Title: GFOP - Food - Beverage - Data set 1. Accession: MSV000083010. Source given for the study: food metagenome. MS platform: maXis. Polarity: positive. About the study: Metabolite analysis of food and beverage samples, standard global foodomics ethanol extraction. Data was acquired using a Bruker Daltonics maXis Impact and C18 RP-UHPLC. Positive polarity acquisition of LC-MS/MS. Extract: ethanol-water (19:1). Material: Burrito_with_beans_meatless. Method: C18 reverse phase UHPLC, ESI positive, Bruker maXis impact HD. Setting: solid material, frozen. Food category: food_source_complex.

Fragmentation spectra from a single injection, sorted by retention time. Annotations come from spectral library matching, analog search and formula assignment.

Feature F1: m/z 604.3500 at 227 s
{"mzs": [87.0446, 89.0597, 99.0441, 111.0437, 129.1020, 133.0849, 147.0763, 155.0690, 177.1108, 244.1274, 271.0577, 305.1582, 587.3246, 588.3262], "intensities": [0.19, 0.52, 0.16, 0.27, 0.16, 1.00, 0.32, 0.38, 0.39, 0.95, 0.22, 0.16, 0.56, 0.21], "ann": ["C4H7O2+", "C4H9O2+", "C5H7O2+", "C6H7O2+", "", "C6H13O3+", "", "C8H11O3+", "C8H17O4+", "", "C15H11O5+", "C14H25O7+", "C26H51O14+ loss of NH3", ""]}
Assignment: Composition C26H54NO14+; not identified further.

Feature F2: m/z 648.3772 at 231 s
{"mzs": [87.0437, 89.0602, 99.0443, 111.0435, 125.0585, 133.0849, 155.0685, 173.0800, 177.1111, 230.1108, 305.1583, 631.3494, 632.3541, 648.3734], "intensities": [0.14, 0.40, 0.16, 0.17, 0.12, 1.00, 0.39, 0.11, 0.36, 0.15, 0.11, 0.61, 0.19, 0.14], "ann": ["C4H7O2+", "C4H9O2+", "C5H7O2+", "C6H7O2+", "C7H9O2+", "C6H13O3+", "C8H11O3+", "C8H13O4+", "C8H17O4+", "", "C14H25O7+", "C28H55O15+ loss of NH3", "", "C28H58NO15+ (precursor)"]}
Assignment: Likely formula C28H54O15 ([M+NH4]+, ion C28H58NO15+).
Candidates for C28H54O15 [M+NH4]+, with the chance of each: OCCOCCOCCOCCOCCOCCOC1COC2C(OCCOCCOCCOCCOCCO)COC12 (in silico), p=0.08 | O=C(O)CCCCC(=O)OCCOCCOCCOCCOCCOCCOCCOCCOCCOCCOCCO, p=0.05 | not listed, p=0.87

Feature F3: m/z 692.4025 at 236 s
{"mzs": [87.0435, 89.0596, 99.0434, 111.0438, 133.0847, 155.0692, 173.0799, 177.1105, 199.0943, 287.1483, 305.1586, 675.3748, 676.3791, 692.4006], "intensities": [0.11, 0.37, 0.17, 0.18, 1.00, 0.40, 0.14, 0.42, 0.11, 0.13, 0.11, 0.62, 0.24, 0.23], "ann": ["C4H7O2+", "C4H9O2+", "C5H7O2+", "C6H7O2+", "C6H13O3+", "C8H11O3+", "C8H13O4+", "C8H17O4+", "C10H15O4+", "C14H23O6+", "C14H25O7+", "C30H59O16+ loss of NH3", "", "C30H62NO16+ (precursor)"]}
Assignment: Composition C30H62NO16+; not identified further.

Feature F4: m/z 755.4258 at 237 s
{"mzs": [198.1221, 226.1170, 355.1592, 356.1620, 426.2325, 454.2274, 455.2303, 525.2639, 568.2964, 585.3214, 586.3239, 624.3317, 625.3350, 755.4258], "intensities": [0.10, 0.50, 0.70, 0.13, 0.09, 0.45, 0.11, 0.21, 0.09, 1.00, 0.34, 0.31, 0.12, 0.23], "ann": ["C9H16N3O2+", "C10H16N3O3+", "", "", "", "", "", "", "", "", "", "", "", "C34H59N8O11+ (precursor)"]}
Assignment: Likely formula C34H58N8O11 ([M+H]+, ion C34H59N8O11+).

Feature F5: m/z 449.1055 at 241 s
{"mzs": [86.0962, 102.0546, 157.0592, 200.1383, 216.0961, 253.1646, 287.0533, 288.0564, 288.2016, 303.0481, 304.0515, 305.1589, 322.1848, 435.2702], "intensities": [0.07, 0.07, 0.07, 0.09, 0.08, 0.07, 1.00, 0.18, 0.08, 0.98, 0.17, 0.10, 0.13, 0.12], "ann": ["", "", "", "", "", "", "C15H11O6+", "", "", "C15H11O7+", "", "", "", ""]}
Assignment: Composition C21H21O11+; not identified further.

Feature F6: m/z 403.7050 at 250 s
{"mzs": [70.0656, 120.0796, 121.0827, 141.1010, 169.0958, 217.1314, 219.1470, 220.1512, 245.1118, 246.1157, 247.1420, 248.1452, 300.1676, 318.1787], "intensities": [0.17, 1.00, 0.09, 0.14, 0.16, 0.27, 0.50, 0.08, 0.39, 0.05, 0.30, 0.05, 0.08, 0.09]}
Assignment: Unknown.

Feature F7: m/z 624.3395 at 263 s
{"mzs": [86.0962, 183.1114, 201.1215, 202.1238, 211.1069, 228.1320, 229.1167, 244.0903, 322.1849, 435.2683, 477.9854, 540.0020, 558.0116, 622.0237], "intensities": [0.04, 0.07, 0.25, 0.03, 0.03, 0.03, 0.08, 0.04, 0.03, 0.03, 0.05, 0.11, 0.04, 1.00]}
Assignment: Unknown.

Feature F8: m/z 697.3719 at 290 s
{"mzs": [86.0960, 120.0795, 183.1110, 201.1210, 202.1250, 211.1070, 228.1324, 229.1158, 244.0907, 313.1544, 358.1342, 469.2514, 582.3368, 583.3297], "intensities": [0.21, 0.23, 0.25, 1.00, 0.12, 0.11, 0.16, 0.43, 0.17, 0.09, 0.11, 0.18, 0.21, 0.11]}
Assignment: Unassigned.

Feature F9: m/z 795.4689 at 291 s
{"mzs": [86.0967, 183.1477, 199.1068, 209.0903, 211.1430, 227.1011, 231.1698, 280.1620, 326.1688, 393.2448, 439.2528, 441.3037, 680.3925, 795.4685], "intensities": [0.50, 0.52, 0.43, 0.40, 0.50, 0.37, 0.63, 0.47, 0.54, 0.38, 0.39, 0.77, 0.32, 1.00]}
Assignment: Unassigned.

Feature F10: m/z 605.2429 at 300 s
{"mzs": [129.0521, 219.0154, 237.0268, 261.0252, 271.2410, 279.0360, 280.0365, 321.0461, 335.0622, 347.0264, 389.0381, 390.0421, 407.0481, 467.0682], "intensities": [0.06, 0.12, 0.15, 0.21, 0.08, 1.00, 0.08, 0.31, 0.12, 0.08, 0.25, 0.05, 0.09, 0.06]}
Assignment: Unknown.

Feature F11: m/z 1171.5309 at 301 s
{"mzs": [105.0175, 127.0379, 129.0535, 145.0481, 147.0635, 213.0380, 231.0471, 249.0584, 271.2393, 293.1205, 341.0847, 359.0951, 377.1051, 395.1159], "intensities": [0.30, 0.39, 0.37, 0.49, 0.52, 0.27, 0.63, 1.00, 0.35, 0.79, 0.24, 0.47, 0.28, 0.55], "ann": ["C3H5O4+", "C6H7O3+", "C6H9O3+", "C6H9O4+", "C6H11O4+", "C9H9O6+", "C9H11O7+", "C9H13O8+", "C20H31+", "C12H21O8+", "C15H17O9+", "C15H19O10+", "", ""]}
Assignment: Composition C53H87O28+; not identified further.

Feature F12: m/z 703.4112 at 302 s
{"mzs": [86.0958, 136.0746, 169.1315, 181.0947, 183.1474, 199.1797, 227.1731, 231.1677, 258.1071, 292.1269, 390.2352, 421.1695, 518.2936, 647.3355], "intensities": [0.64, 1.00, 0.27, 0.32, 0.35, 0.76, 0.92, 0.90, 0.45, 0.91, 0.28, 0.52, 0.26, 0.56], "ann": ["C5H12N+", "C8H10NO+", "C9H17N2O+", "C9H13N2O2+", "C10H19N2O+", "C11H23N2O+", "C12H23N2O2+", "C12H21F2N2+", "C16H14F2N+", "", "", "", "", "C42H45F2N2O2+ loss of C4H8"]}
Assignment: Formula only (level 4): C46H52F2N2O2, [M+H]+.

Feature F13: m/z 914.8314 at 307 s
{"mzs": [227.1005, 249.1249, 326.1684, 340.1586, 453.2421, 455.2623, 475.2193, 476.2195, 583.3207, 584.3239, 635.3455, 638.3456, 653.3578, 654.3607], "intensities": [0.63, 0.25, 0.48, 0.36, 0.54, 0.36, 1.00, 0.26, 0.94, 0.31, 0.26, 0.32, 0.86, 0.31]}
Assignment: No annotation.

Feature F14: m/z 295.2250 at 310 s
{"mzs": [93.0687, 95.0854, 107.0847, 109.1004, 119.0836, 121.1001, 125.0951, 133.1003, 135.1146, 147.1150, 151.1115, 163.1099, 165.1263, 277.2131], "intensities": [0.38, 0.38, 0.38, 0.32, 0.42, 0.31, 0.26, 0.46, 0.35, 0.52, 1.00, 0.33, 0.56, 0.51], "ann": ["C7H9+", "C7H11+", "C8H11+", "C8H13+", "C9H11+", "C9H13+", "C8H13O+", "C10H13+", "", "C11H15+", "C10H15O+", "C11H15O+", "C11H17O+", "C18H29O2+ loss of H2O"]}
Assignment: Composition C18H31O3+; not identified further.

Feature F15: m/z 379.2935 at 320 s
{"mzs": [129.0694, 147.0796, 151.0751, 161.0942, 163.0745, 175.0738, 175.1098, 245.1879, 255.1718, 273.1830, 344.2576, 345.2599, 361.2831, 362.2847], "intensities": [0.16, 0.38, 0.30, 0.17, 0.34, 0.29, 0.22, 0.40, 0.23, 0.43, 1.00, 0.20, 0.97, 0.22], "ann": ["C10H9+", "C10H11O+", "C9H11O2+", "C11H13O+", "C10H11O2+", "C11H11O2+", "C12H15O+", "", "C13H23N2O3+", "", "C22H34NO2+ loss of H2O + NH3", "", "C22H37N2O2+ loss of H2O", ""]}
Assignment: Likely formula C22H38N2O3 ([M+H]+, ion C22H39N2O3+).

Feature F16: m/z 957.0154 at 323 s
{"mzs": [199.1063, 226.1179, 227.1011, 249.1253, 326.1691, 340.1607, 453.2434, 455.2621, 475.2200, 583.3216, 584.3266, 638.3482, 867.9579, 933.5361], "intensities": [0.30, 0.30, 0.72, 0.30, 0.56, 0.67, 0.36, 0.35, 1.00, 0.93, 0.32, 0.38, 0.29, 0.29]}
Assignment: Unknown.

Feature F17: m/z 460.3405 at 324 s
{"mzs": [93.0687, 96.0796, 124.1114, 125.1167, 140.1073, 142.1214, 143.1239, 171.1195, 238.1414, 239.1501, 255.2088, 442.3346, 460.3386], "intensities": [0.11, 0.05, 1.00, 0.10, 0.07, 0.49, 0.08, 0.04, 0.15, 0.10, 0.06, 0.08, 0.75], "ann": ["C7H9+", "C6H10N+", "C8H14N+", "", "C8H14NO+", "C8H16NO+", "", "", "C13H20NO3+", "", "C19H27+", "C28H44NO3+ loss of H2O", "C28H46NO4+ (precursor)"]}
Assignment: Composition C28H46NO4+; not identified further.

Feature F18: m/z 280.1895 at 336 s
{"mzs": [117.0331, 122.0368, 137.0590, 138.0603, 145.0281, 177.0534, 278.1778], "intensities": [0.08, 0.11, 1.00, 0.06, 0.40, 0.35, 0.03], "ann": ["C8H5O+", "", "C8H9O2+", "", "C9H5O2+", "", ""]}
Assignment: Composition C16H26NO3+; not identified further.

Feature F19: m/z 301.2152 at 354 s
{"mzs": [105.0715, 109.1013, 119.0853, 121.1000, 131.0838, 133.0994, 137.0588, 143.0834, 145.0999, 147.1169, 159.1165, 161.1337, 187.1479, 255.2084], "intensities": [0.09, 0.07, 0.23, 0.10, 0.08, 0.20, 1.00, 0.08, 0.14, 0.07, 0.22, 0.14, 0.13, 0.12], "ann": ["C8H9+", "C8H13+", "C9H11+", "C9H13+", "C10H11+", "C10H13+", "C8H9O2+", "C11H11+", "C11H13+", "C11H15+", "C12H15+", "C12H17+", "C14H19+", "C19H27+ loss of CH2O2"]}
Assignment: Composition C20H29O2+; not identified further.

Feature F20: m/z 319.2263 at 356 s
{"mzs": [93.0700, 95.0861, 97.0282, 105.0700, 107.0855, 109.1004, 115.0396, 119.0855, 121.1003, 133.1005, 135.1158, 147.1162, 189.1627, 191.1791], "intensities": [0.38, 0.57, 0.56, 0.51, 0.47, 0.40, 0.40, 0.71, 1.00, 0.57, 0.59, 0.61, 0.91, 0.65], "ann": ["C7H9+", "C7H11+", "C5H5O2+", "C8H9+", "C8H11+", "C8H13+", "C5H7O3+", "C9H11+", "C9H13+", "C10H13+", "C10H15+", "C11H15+", "C14H21+", "C14H23+"]}
Assignment: Composition C20H31O3+; not identified further.

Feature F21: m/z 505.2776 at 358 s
{"mzs": [184.0703, 185.0411, 341.2085, 343.2236, 344.2264, 345.2357, 505.2775], "intensities": [0.06, 0.08, 0.03, 1.00, 0.23, 0.04, 0.63], "ann": ["", "C6H10NaO5+", "", "C20H32NaO3+", "", "", "C26H42NaO8+ (precursor)"]}
Assignment: Composition C26H42NaO8+; not identified further.

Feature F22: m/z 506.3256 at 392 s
{"mzs": [86.0973, 95.0876, 98.9848, 104.1064, 109.1020, 121.0999, 133.0999, 155.0117, 173.0184, 184.0729, 261.2203, 335.2581, 336.2643, 506.3263], "intensities": [0.06, 0.06, 0.17, 0.14, 0.06, 0.08, 0.08, 0.16, 0.08, 0.64, 0.06, 1.00, 0.15, 0.17], "ann": ["C5H12N+", "", "H4O4P+", "C5H14NO+", "C8H13+", "C9H13+", "C10H13+", "", "", "C5H15NO4P+", "C18H29O+", "C21H35O3+", "", "C25H49NO7P+ (precursor)"]}
Assignment: Level 3: LPC 17:2 | C25H48NO7P | [M+H]+.

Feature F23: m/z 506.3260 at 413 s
{"mzs": [72.0827, 81.0705, 95.0861, 98.9850, 104.1075, 109.1002, 123.1174, 125.0001, 155.0106, 173.0217, 184.0736, 263.2381, 337.2753, 338.2789], "intensities": [0.08, 0.05, 0.04, 0.07, 0.04, 0.04, 0.03, 0.04, 0.09, 0.11, 0.48, 0.06, 1.00, 0.20], "ann": ["", "C6H9+", "C7H11+", "H4O4P+", "C5H14NO+", "C8H13+", "", "C2H6O4P+", "", "", "", "C18H31O+", "C21H37O3+", ""]}
Assignment: LPC 17:2, C25H48NO7P, [M+H]+; lysophosphatidylcholine by its class-specific fragments. The chain is known only by its carbons and double bonds.

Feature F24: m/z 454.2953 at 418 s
{"mzs": [85.1031, 95.0874, 98.9850, 109.1015, 155.0117, 173.0219, 216.0626, 239.2383, 257.2444, 282.2797, 283.2840, 313.2752, 314.2784, 315.2800], "intensities": [0.03, 0.02, 0.02, 0.03, 0.03, 0.02, 0.02, 0.03, 0.02, 0.16, 0.03, 1.00, 0.26, 0.04], "ann": ["", "", "", "C8H13+", "", "", "", "C16H31O+", "C16H33O2+", "C18H36NO+", "", "C19H37O3+", "", ""]}
Assignment: Level 3: C21H44NO7P | [M+H]+ | LPE 16:0 or isomer. Branching and the place of the chain on the backbone are not determined.

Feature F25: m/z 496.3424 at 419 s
{"mzs": [86.0970, 104.1074, 105.1108, 124.9999, 184.0739, 185.0771, 258.1111, 313.2754, 314.2784, 478.3312, 479.3338, 496.3425], "intensities": [0.04, 0.20, 0.01, 0.06, 1.00, 0.07, 0.03, 0.05, 0.01, 0.05, 0.02, 0.23], "ann": ["C5H12N+", "C5H14NO+", "", "C2H6O4P+", "", "", "", "", "", "C24H49NO6P+ loss of H2O", "", "C24H51NO7P+ (precursor)"]}
Assignment: [M]+ of LPC 16:0, C24H51NO7P; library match, given at the level the spectrum supports. The spectrum gives chain length, not branching or attachment site.

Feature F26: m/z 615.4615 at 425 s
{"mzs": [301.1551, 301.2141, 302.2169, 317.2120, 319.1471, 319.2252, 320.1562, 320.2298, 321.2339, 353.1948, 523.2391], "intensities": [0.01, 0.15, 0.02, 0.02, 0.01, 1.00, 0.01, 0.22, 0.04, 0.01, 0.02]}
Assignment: Composition C36H64NaO6+; not identified further.

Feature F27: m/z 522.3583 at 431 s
{"mzs": [86.0973, 104.1076, 105.1105, 125.0001, 184.0741, 185.0773, 258.1122, 339.2914, 340.2928, 504.3483, 505.3516, 522.3586], "intensities": [0.03, 0.22, 0.01, 0.06, 1.00, 0.06, 0.03, 0.04, 0.01, 0.04, 0.01, 0.21], "ann": ["", "C5H14NO+", "", "C2H6O4P+", "", "", "", "", "", "C26H51NO6P+ loss of H2O", "", "C26H53NO7P+ (precursor)"]}
Assignment: Composition C26H53NO7P+; not identified further. Likely class: Glycerophospholipids.

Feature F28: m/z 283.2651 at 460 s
{"mzs": [69.0710, 81.0712, 83.0865, 93.0710, 95.0865, 97.0662, 97.1012, 107.0860, 109.1026, 111.0822, 121.1024, 125.0972, 135.1182, 149.1340], "intensities": [0.38, 0.43, 0.64, 0.59, 0.58, 0.47, 0.57, 0.91, 0.54, 0.34, 0.93, 0.34, 1.00, 0.73], "ann": ["C5H9+", "C6H9+", "C6H11+", "C7H9+", "C7H11+", "C6H9O+", "C7H13+", "C8H11+", "C8H13+", "", "C9H13+", "C8H13O+", "C10H15+", "C11H17+"]}
Assignment: Composition C18H35O2+; not identified further. Likely class: Fatty Acyls.
